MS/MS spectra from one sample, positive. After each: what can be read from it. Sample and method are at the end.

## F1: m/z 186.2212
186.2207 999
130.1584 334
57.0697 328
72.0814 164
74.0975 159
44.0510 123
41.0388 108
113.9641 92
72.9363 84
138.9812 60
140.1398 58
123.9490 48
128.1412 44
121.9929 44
Composition C12H28N+; not identified further.
Peak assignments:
41.0388 C3H5+
57.0697 C4H9+
72.0814 C4H10N+
130.1584 C8H20N+ loss of C4H8
186.2207 precursor

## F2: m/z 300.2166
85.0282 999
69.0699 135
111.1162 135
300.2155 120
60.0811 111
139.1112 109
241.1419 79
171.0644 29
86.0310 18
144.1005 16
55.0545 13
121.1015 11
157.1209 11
Lipid: CAR 9:1 (C16H29NO4, [M+H]+). The chain is known only by its carbons and double bonds.
Peak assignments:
60.0811 C3H10N+
69.0699 C5H9+
85.0282 C4H5O2+
111.1162 C8H15+
139.1112 C9H15O+
241.1419 C13H21O4+ loss of C3H9N
300.2155 precursor

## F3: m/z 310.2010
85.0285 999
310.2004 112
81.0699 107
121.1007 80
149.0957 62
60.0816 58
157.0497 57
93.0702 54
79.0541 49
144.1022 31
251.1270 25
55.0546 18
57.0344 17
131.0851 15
Lipid: CAR 10:3 (C17H27NO4, [M+H]+).
Peak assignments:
60.0816 C3H10N+
79.0541 C6H7+
81.0699 C6H9+
85.0285 C4H5O2+
93.0702 C7H9+
121.1007 C9H13+
149.0957 C10H13O+
157.0497 C7H9O4+
310.2004 precursor

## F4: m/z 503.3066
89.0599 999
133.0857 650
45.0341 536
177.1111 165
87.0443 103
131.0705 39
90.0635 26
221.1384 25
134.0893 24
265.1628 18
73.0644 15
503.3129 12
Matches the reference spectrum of undecaethylene glycol. Formula C22H46O12, ion [M+H]+, structure OCCOCCOCCOCCOCCOCCOCCOCCOCCOCCOCCO. Belongs to Organic oxygen compounds / Organooxygen compounds.
Peak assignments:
87.0443 C4H7O2+
89.0599 C4H9O2+ (piece *CCOCCO)
131.0705 C6H11O3+
133.0857 C6H13O3+ (piece *CCOCCOCCO)
177.1111 C8H17O4+ (piece *CCOCCOCCOCCO)
221.1384 C10H21O5+ (piece *CCOCCOCCOCCOCCO)

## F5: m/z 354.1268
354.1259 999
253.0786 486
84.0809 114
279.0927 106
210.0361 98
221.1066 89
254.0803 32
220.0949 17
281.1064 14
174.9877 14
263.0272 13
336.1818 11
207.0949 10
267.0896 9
C19H20N3O2S+; most likely C19H19N3O2S as [M+H]+. No structure assigned. Likely class: Benzothiazepines.
Chance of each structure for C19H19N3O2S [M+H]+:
O=C(O)CN1CCN(C2=Nc3ccccc3Sc3ccccc32)CC1 (in silico) 0.20
not listed 0.80
Peak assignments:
84.0809 C5H10N+
210.0361 C13H8NS+
221.1066 C15H13N2+
253.0786 C15H13N2S+
354.1259 precursor

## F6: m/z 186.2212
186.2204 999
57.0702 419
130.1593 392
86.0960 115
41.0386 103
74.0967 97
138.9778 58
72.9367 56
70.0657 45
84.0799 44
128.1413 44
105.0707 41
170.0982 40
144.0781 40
Composition C12H28N+; not identified further. Likely class: Organonitrogen compounds.
Peak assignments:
41.0386 C3H5+
57.0702 C4H9+
74.0967 C4H12N+
86.0960 C5H12N+
130.1593 C8H20N+ loss of C4H8
186.2204 precursor

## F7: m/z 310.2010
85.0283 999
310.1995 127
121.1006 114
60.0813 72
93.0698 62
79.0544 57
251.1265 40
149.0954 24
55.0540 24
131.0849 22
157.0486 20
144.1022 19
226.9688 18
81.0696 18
acylcarnitine; CAR 10:3; C17H27NO4; [M+H]+.
Peak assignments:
60.0813 C3H10N+
79.0544 C6H7+
85.0283 C4H5O2+
93.0698 C7H9+
121.1006 C9H13+
251.1265 C14H19O4+ loss of C3H9N
310.1995 precursor

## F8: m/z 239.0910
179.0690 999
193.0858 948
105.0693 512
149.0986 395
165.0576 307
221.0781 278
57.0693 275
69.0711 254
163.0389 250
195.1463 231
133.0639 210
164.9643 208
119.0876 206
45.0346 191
Composition C12H15O5+; not identified further.
Peak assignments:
57.0693 C4H9+
105.0693 C8H9+
133.0639 C9H9O+
163.0389 C9H7O3+ loss of C3H8O2
179.0690 C10H11O3+ loss of C2H4O2
193.0858 C11H13O3+ loss of CH2O2

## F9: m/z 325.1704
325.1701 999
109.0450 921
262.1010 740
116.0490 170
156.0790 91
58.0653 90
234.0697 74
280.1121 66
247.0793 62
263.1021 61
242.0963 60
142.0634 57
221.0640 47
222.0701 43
Level 3: C20H21FN2O | [M+H]+ | Citalopram or isomer | CN(C)CCCC1(c2ccc(F)cc2)OCc2cc(C#N)ccc21. Belongs to Benzenoids / Benzene and substituted derivatives.
Peak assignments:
58.0653 C3H8N+
109.0450 C7H6F+
116.0490 C8H6N+
222.0701 C15H9FN+
242.0963 C15H13FNO+ loss of C5H9N
262.1010 C18H13FN+ loss of C2H9NO
280.1121 C18H15FNO+ loss of C2H7N
325.1701 precursor

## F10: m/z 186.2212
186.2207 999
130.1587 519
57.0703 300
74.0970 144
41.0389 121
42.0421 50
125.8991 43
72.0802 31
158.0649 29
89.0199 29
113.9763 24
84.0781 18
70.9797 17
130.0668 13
Composition C12H28N+; not identified further. Likely class: Organonitrogen compounds.
Peak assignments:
41.0389 C3H5+
57.0703 C4H9+
72.0802 C4H10N+
74.0970 C4H12N+
130.1587 C8H20N+ loss of C4H8
186.2207 precursor

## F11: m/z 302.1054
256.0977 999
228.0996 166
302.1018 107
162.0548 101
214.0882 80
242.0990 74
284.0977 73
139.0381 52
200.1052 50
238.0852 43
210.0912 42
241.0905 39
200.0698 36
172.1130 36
Unknown.

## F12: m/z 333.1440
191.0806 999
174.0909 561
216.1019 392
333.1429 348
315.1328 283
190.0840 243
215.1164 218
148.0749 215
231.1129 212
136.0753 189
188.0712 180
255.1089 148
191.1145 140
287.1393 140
C17H21N2O5+; most likely C17H20N2O5 as [M+H]+. No structure assigned.
Peak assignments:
136.0753 C8H10NO+
148.0749 C9H10NO+
174.0909 C11H12NO+
191.0806 C10H11N2O2+
215.1164 C13H15N2O+
216.1019 C13H14NO2+
231.1129 C13H15N2O2+
255.1089 C12H17NO5+•
287.1393 C16H19N2O3+ loss of CH2O2
315.1328 C17H19N2O4+ loss of H2O
333.1429 precursor

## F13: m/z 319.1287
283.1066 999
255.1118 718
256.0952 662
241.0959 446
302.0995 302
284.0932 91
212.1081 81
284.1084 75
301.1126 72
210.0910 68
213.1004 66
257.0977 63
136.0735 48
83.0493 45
Composition C16H19N2O5+; not identified further.
Chance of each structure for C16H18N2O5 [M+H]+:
C=CC1=C(C)C(=O)NC1(O)C=C1NC(=O)C(CCC(=O)O)=C1C 0.08
C=CC1=C(C)C(O)(C=C2NC(=O)C(CCC(=O)O)=C2C)NC1=O 0.06
not listed 0.86
Peak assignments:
83.0493 C5H7O+
210.0910 C14H12NO+
241.0959 C14H13N2O2+ loss of C2H6O3
255.1118 C15H15N2O2+ loss of CH2O2 + H2O
256.0952 C15H14NO3+ loss of CH5NO2
283.1066 C16H15N2O3+ loss of 2 H2O

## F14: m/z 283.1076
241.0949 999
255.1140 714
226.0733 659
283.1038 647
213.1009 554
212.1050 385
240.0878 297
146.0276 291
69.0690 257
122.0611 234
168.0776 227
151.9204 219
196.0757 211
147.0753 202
No confident match or formula.

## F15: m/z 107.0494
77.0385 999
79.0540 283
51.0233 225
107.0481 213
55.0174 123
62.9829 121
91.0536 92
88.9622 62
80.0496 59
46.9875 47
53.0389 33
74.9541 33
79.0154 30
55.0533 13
Composition C7H7O+; not identified further.
Peak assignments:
51.0233 C4H3+ loss of C3H4O
55.0174 C3H3O+ loss of C4H4
77.0385 C6H5+ loss of CH2O
79.0540 C6H7+ loss of CO
107.0481 precursor

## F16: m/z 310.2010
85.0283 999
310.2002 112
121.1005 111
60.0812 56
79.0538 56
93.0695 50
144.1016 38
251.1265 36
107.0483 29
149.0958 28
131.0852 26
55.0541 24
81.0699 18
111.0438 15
Lipid: CAR 10:3 (C17H27NO4, [M+H]+). The chain is known only by its carbons and double bonds.
Peak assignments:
60.0812 C3H10N+
79.0538 C6H7+
85.0283 C4H5O2+
93.0695 C7H9+
121.1005 C9H13+
310.2002 precursor

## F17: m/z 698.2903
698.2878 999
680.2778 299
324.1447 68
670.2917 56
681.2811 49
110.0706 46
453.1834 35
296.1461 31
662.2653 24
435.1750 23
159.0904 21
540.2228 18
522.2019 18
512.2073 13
C31H40N9O10+; most likely C31H39N9O10 as [M+H]+. No structure assigned. Likely class: Carboxylic acids and derivatives.
Chance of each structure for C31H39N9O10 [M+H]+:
CC1NC(=O)C(CO)NC(=O)C(Cc2cnc[nH]2)NC(=O)C(Cc2c[nH]c3ccccc23)NC(=O)C(CCC(=O)O)NC(=O)C(CO)NC1=O (in silico) 0.05
CC1NC(=O)C(CO)NC(=O)C(CCC(=O)O)NC(=O)C(Cc2c[nH]c3ccccc23)NC(=O)C(Cc2cnc[nH]2)NC(=O)C(CO)NC1=O (in silico) 0.05
not listed 0.90
Peak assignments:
110.0706 C5H8N3+
159.0904 C10H11N2+
296.1461 C11H18N7O3+
453.1834 C17H25N8O7+
512.2073 C20H30N7O9+
662.2653 C31H36N9O8+ loss of 2 H2O
670.2917 C30H40N9O9+ loss of CO
680.2778 C31H38N9O9+ loss of H2O
698.2878 precursor

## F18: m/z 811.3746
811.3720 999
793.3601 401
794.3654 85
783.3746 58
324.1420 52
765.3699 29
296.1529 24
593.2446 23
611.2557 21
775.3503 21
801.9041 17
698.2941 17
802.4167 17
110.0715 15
Unknown.

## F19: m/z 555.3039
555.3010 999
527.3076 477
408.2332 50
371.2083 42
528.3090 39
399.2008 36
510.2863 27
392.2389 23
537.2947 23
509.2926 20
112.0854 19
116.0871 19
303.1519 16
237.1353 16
C27H39N8O5+; most likely C27H38N8O5 as [M+H]+. No structure assigned. Likely class: Carboxylic acids and derivatives.
Chance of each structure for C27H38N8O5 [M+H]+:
N=C(N)NCCCC1NC(=O)C(Cc2ccccc2)NC(=O)CNC(=O)C2CCCN2C(=O)C2CCCN2C1=O (in silico) 0.07
N=C(N)NCCCC1NC(=O)C2CCCN2C(=O)C(Cc2ccccc2)NC(=O)CNC(=O)C2CCCN2C1=O (in silico) 0.05
N=C(N)NCCCC1NC(=O)C2CCCN2C(=O)CNC(=O)C2CCCN2C(=O)C(Cc2ccccc2)NC1=O (in silico) 0.03
not listed 0.85
Peak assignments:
392.2389 C18H30N7O3+
399.2008 C21H27N4O4+
408.2332 C18H30N7O4+
527.3076 C26H39N8O4+ loss of CO
555.3010 precursor

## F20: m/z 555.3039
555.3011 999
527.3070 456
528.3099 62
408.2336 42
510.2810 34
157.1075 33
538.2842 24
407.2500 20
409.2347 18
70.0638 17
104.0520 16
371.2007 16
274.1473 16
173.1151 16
C27H39N8O5+; most likely C27H38N8O5 as [M+H]+. No structure assigned. Likely class: Carboxylic acids and derivatives.
Chance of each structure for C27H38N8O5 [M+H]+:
N=C(N)NCCCC1NC(=O)C(Cc2ccccc2)NC(=O)CNC(=O)C2CCCN2C(=O)C2CCCN2C1=O (in silico) 0.07
N=C(N)NCCCC1NC(=O)C2CCCN2C(=O)C(Cc2ccccc2)NC(=O)CNC(=O)C2CCCN2C1=O (in silico) 0.05
N=C(N)NCCCC1NC(=O)C2CCCN2C(=O)CNC(=O)C2CCCN2C(=O)C(Cc2ccccc2)NC1=O (in silico) 0.03
not listed 0.85
Peak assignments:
157.1075 C6H13N4O+
407.2500 C18H31N8O3+
408.2336 C18H30N7O4+
510.2810 C26H36N7O4+ loss of CH3NO
527.3070 C26H39N8O4+ loss of CO
555.3011 precursor

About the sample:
Sample origin: Homo sapiens
Instrument: 6545 Q-TOF LC/MS
Study: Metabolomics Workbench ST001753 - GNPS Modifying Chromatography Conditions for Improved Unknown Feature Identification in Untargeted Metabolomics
